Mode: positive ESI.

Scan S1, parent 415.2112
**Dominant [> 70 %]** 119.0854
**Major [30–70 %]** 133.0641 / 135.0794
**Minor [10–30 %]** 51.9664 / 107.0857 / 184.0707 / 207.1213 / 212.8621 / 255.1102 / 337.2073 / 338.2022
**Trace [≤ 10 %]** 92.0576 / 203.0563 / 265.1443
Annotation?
The ion is C24H31O6+. It comes off at 318 s.

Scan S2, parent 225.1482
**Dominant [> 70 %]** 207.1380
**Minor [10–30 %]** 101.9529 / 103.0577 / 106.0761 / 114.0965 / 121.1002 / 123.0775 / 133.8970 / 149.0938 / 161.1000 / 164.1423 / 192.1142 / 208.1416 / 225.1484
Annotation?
The ion is C13H21O3+. It comes off at 328 s.

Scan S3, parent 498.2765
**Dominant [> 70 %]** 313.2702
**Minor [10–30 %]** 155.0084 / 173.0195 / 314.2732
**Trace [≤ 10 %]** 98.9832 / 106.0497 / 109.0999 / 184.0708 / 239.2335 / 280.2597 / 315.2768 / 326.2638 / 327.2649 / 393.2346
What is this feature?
The ion is C22H45NO9P+. Likely class: Glycerophospholipids. It comes off at 341 s.

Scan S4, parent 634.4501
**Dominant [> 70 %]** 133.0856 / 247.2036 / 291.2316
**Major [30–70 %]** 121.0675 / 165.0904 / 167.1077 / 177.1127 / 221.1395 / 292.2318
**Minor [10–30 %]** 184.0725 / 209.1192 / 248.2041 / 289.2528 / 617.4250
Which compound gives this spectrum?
The ion is C33H64NO10+. It comes off at 403 s.

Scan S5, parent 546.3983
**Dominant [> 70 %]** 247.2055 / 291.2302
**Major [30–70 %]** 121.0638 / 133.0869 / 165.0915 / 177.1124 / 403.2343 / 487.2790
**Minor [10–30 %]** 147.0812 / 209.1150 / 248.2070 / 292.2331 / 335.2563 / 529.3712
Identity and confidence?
The ion is C29H56NO8+. It comes off at 411 s.

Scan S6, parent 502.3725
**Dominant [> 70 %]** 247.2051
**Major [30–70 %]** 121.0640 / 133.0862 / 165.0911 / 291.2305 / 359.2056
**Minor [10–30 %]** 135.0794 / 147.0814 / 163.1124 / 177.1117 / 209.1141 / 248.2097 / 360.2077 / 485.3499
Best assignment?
Ion C27H52NO7+, likely [M+NH4]+ of C27H48O7; structure open. Likely class: Benzene and substituted derivatives. It comes off at 412 s.
Possible structures for C27H48O7 [M+NH4]+ (probability): CCCCCCC(C)(C)c1ccc(OCCOCCOCCOCCOCCOCCO)cc1, p=0.24 | CCCCCCCCCc1ccc(OCCOCCOCCOCCOCCOCCO)cc1, p=0.22 | CCCCCCCCCc1ccccc1OCCOCCOCCOCCOCCOCCO, p=0.04 | none of these, p=0.50

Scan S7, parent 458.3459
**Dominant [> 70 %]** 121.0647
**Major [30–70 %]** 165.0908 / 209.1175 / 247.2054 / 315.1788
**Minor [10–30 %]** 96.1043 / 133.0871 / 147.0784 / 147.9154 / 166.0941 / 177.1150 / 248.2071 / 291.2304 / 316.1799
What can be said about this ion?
The ion is C25H48NO6+. It comes off at 414 s.

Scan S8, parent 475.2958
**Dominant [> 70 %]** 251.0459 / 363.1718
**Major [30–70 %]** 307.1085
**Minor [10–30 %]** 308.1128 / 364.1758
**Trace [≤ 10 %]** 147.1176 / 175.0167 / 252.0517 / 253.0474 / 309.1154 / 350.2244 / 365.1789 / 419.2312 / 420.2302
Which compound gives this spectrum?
Ion C28H44O4P+, likely [M+H]+ of C28H43O4P; structure open. Likely class: Organic phosphoric acids and derivatives. It comes off at 493 s.
Possible structures for C28H43O4P [M+H]+ (probability): bis(2,4-ditert-butylphenyl) hydrogen phosphate, CC(C)(C)c1ccc(OP(=O)(O)Oc2ccc(C(C)(C)C)cc2C(C)(C)C)c(C(C)(C)C)c1, p=0.60 | none of these, p=0.40

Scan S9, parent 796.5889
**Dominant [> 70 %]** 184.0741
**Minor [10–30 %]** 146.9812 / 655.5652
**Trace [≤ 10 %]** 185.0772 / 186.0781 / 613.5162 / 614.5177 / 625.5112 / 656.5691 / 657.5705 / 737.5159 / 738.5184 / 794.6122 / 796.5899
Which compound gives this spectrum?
The ion is C45H83NO8P+. Likely class: Glycerophospholipids. It comes off at 657 s.

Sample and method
Source: Homo sapiens
Instrument: maXis
Method: organic extract, maXis
Material: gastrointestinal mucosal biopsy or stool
Title: Human dataset
Tags: Human, Gastrointestinal tract
